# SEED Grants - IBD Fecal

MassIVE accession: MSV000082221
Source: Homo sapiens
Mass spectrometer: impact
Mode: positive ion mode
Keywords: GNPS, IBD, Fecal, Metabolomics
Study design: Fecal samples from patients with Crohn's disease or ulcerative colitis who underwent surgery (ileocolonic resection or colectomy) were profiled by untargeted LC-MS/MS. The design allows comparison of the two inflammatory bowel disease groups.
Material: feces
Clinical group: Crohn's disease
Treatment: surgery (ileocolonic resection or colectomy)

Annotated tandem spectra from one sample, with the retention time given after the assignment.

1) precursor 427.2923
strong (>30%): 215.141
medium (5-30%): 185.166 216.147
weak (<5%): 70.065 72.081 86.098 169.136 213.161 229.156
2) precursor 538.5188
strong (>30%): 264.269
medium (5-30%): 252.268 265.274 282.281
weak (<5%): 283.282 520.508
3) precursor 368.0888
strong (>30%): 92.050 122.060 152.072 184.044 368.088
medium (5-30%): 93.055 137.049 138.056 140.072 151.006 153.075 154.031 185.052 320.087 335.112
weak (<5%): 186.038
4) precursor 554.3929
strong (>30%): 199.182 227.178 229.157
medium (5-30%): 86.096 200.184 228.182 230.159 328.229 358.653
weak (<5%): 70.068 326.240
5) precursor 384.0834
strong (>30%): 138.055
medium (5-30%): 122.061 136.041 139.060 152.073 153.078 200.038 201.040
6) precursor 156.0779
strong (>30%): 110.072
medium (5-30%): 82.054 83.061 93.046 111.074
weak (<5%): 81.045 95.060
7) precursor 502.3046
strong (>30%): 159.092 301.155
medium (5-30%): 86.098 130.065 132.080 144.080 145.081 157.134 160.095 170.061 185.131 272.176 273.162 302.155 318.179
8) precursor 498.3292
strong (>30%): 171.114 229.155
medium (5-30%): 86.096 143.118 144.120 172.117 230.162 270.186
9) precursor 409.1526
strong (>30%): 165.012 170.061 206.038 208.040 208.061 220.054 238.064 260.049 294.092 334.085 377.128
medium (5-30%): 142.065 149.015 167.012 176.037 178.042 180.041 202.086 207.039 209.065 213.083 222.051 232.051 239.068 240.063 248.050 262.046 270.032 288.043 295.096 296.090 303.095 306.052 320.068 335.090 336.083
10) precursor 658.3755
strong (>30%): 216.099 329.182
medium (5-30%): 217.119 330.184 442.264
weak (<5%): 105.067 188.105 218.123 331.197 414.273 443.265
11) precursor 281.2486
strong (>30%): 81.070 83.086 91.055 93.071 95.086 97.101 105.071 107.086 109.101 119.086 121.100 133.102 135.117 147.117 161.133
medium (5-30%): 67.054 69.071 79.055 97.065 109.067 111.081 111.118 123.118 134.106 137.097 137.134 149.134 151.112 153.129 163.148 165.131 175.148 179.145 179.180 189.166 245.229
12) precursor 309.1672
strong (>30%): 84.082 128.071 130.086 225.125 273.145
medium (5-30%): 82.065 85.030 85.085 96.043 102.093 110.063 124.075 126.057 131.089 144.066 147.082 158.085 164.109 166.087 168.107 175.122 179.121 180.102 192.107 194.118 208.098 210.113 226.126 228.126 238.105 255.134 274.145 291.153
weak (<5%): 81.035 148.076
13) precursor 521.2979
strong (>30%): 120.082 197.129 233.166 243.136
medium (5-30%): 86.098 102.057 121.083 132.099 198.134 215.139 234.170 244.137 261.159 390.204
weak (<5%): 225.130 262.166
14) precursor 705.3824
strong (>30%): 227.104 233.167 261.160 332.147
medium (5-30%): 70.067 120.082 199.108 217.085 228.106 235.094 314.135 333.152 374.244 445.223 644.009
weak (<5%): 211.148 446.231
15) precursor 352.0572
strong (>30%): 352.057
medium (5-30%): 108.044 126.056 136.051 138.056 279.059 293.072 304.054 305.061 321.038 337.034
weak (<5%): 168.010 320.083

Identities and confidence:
1 (427.2923): C21H39N4O5+; most likely C21H38N4O5 as [M+H]+. No structure assigned. Likely class: Polypeptides. Elutes at 3.1 min.
Structure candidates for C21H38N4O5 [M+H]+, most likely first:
  CC(C)CC(NC(=O)C(N)C(C)C)C(=O)N1CCCC1C(=O)NC(C(=O)O)C(C)C, p=0.30
  CCC(C)C(NC(=O)C(N)C(C)C)C(=O)N1CCCC1C(=O)NC(C(=O)O)C(C)C (in silico), p=0.06
  CC(C)CC(N)C(=O)NC(C(=O)N1CCCC1C(=O)NC(C(=O)O)C(C)C)C(C)C (in silico), p=0.03
  CCC(C)C(N)C(=O)NC(C(=O)N1CCCC1C(=O)NC(C(=O)O)C(C)C)C(C)C (in silico), p=0.03
  other, p=0.58
Peak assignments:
  70.065: C4H8N+
  86.098: C5H12N+
  185.166: C10H21N2O+
  215.141: C10H19N2O3+
  229.156: C11H21N2O3+
2 (538.5188): [M+H]+ of Cer 18:1;O2/16:0, C34H67NO3 (rule-based lipid annotation). Elutes at 10.8 min.
Peak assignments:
  264.269: C18H34N+
  282.281: C18H36NO+
3 (368.0888): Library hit: Pantoprazole sulfide; C16H15F2N3O3S; [M+H]+; COc1ccnc(CSc2nc3cc(OC(F)F)ccc3[nH]2)c1OC. Elutes at 4.0 min.
Peak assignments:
  122.060: C7H8NO+
  138.056: C7H8NO2+ (*c1nccc(OC)c1OC)
  185.052: C11H6FN2+
  368.088: C16H16F2N3O3S+ precursor
4 (554.3929): C28H52N5O6+; most likely C28H51N5O6 as [M+H]+. No structure assigned. Likely class: Polypeptides. Elutes at 3.9 min.
Peak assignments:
  86.096: C5H12N+
  199.182: C11H23N2O+
  227.178: C12H23N2O2+
  229.157: C11H21N2O3+
  326.240: C12H32N5O5+
5 (384.0834): Neutral formula C16H15F2N3O4S ([M+H]+); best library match Pantoprazole, SMILES COc1ccnc(CS(=O)c2nc3ccc(OC(F)F)cc3[nH]2)c1OC. Compound class: Organoheterocyclic compounds > Benzimidazoles. Elutes at 3.8 min.
Peak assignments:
  122.061: C7H8NO+
  138.055: C7H8NO2+ (*c1nccc(OC)c1OC)
  152.073: C5H11FNO3+
  153.078: C8H11NO2+•
  200.038: C8H10NO3S+ (*S(=O)Cc1nccc(OC)c1OC)
6 (156.0779): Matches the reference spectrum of histidine. Formula C6H9N3O2, ion [M+H]+, structure NC(Cc1c[nH]cn1)C(=O)O. Compound class: Organic acids and derivatives > Carboxylic acids and derivatives. Elutes at 0.2 min.
Peak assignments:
  83.061: C4H7N2+ (*Cc1c[nH]cn1)
  93.046: C5H5N2+ (CH5NO2 lost)
  95.060: C5H7N2+ (CH3NO2 lost)
  110.072: C5H8N3+ histidine immonium
7 (502.3046): C26H40N5O5+; most likely C26H39N5O5 as [M+H]+. No structure assigned. Likely class: Polypeptides. Elutes at 3.9 min.
Peak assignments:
  86.098: C5H12N+
  130.065: C9H8N+
  132.080: C9H10N+
  157.134: C8H17N2O+
  159.092: C10H11N2+
  170.061: C11H8NO+
  272.176: C16H22N3O+
  273.162: C16H21N2O2+
  301.155: C17H21N2O3+
  318.179: C12H24N5O5+
8 (498.3292): The ion is C24H44N5O6+. Elutes at 3.4 min.
Peak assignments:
  143.118: C7H15N2O+
  171.114: C8H15N2O2+
  229.155: C11H21N2O3+
  230.162: C9H20N5O2+
  270.186: C18H24NO+
9 (409.1526): Level 3: C20H25ClN2O5 | [M+H]+ | amlodipine or isomer | CCOC(=O)C1=C(COCCN)NC(C)=C(C(=O)OC)C1c1ccccc1Cl Ambiguous: CCOC(=O)C1=C(COCCN)N=C(C)C(C(=O)OC)C1c1ccccc1Cl fits too. Compound class: Organoheterocyclic compounds > Pyridines and derivatives. Elutes at 4.6 min.
Peak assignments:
  142.065: C10H8N+
  149.015: C9H6Cl+
  165.012: C9H6ClO+
  170.061: C11H8NO+
  178.042: C10H9ClN+
  206.038: C11H9ClNO+
  208.061: C10H10NO4+
  220.054: C12H11ClNO+
  232.051: C10H13ClO4+•
  238.064: C12H13ClNO2+
  248.050: C13H11ClNO2+
  260.049: C14H11ClNO2+
  294.092: C15H17ClNO3+
  334.085: C17H17ClNO4+ (C3H9NO lost)
  377.128: C19H22ClN2O4+ (CH4O lost)
10 (658.3755): C29H52N7O10+; most likely C29H51N7O10 as [M+H]+. No structure assigned. Likely class: Polypeptides. Elutes at 3.1 min.
Peak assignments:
  105.067: C3H9N2O2+
  216.099: C8H14N3O4+
  217.119: C9H17N2O4+
11 (281.2486): The ion is C18H33O2+. Likely class: Fatty Acyls. Elutes at 6.8 min.
Peak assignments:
  67.054: C5H7+
  69.071: C5H9+
  79.055: C6H7+
  81.070: C6H9+
  83.086: C6H11+
  91.055: C7H7+
  93.071: C7H9+
  95.086: C7H11+
  97.065: C6H9O+
  97.101: C7H13+
  105.071: C8H9+
  107.086: C8H11+
  109.101: C8H13+
  111.081: C7H11O+
  111.118: C8H15+
  119.086: C9H11+
  133.102: C10H13+
  135.117: C10H15+
  137.097: C9H13O+
  147.117: C11H15+
  149.134: C11H17+
  151.112: C10H15O+
  153.129: C10H17O+
  163.148: C12H19+
  179.145: C12H19O+
  179.180: C13H23+
  245.229: C18H29+ (2 H2O lost)
12 (309.1672): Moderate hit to fructosyl-lysine, OCC(O)C(O)C(O)C(=O)CNCCCCC(N)C(=O)O; C12H24N2O7 as [M+H]+. The formula is firmer than the structure. (Carboxylic acids and derivatives). Elutes at 0.2 min.
Peak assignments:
  82.065: C5H8N+
  84.082: C5H10N+
  85.030: C4H5O2+
  128.071: C6H10NO2+
  130.086: C6H12NO2+
  144.066: C6H10NO3+
  147.082: C10H11O+
  180.102: C10H14NO2+
  194.118: C11H16NO2+
  225.125: C11H17N2O3+ (CH8O4 lost)
  255.134: C12H19N2O4+ (3 H2O lost)
  273.145: C12H21N2O5+ (2 H2O lost)
13 (521.2979): C26H41N4O7+; most likely C26H40N4O7 as [M+H]+. No structure assigned. Elutes at 3.7 min.
Peak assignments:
  120.082: C8H10N+
  197.129: C10H17N2O2+
  215.139: C10H19N2O3+
  233.166: C14H21N2O+
  243.136: C11H19N2O4+
  262.166: C12H24NO5+
  390.204: C20H28N3O5+
14 (705.3824): Best formula C43H49FN4O4 as [M+H]+; not identified further. Elutes at 3.6 min.
Peak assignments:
  199.108: C9H15N2O3+
  211.148: C16H19+
  227.104: C10H15N2O4+
  233.167: C11H22FN2O2+
  235.094: C17H12F+
  261.160: C15H21N2O2+
  314.135: C22H17FN+
  332.147: C22H19FNO+
  374.244: C21H32N3O3+
  445.223: C26H29N4O3+
  446.231: C32H29FN+
15 (352.0572): The ion is best explained as C15H12F2N3O3S+. Elutes at 4.5 min.
Peak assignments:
  136.051: C6H6N3O+
  138.056: C7H8NO2+
  168.010: C7H3FNO3+
  279.059: C13H9F2N2O3+ (C2H3NS lost)
  304.054: C14H8F2N3O3+ (CH4S lost)
  305.061: C14H9F2N3O3+•
  321.038: C14H9F2N3O2S+•
  337.034: C14H9F2N3O3S+•
  352.057: C15H12F2N3O3S+ precursor
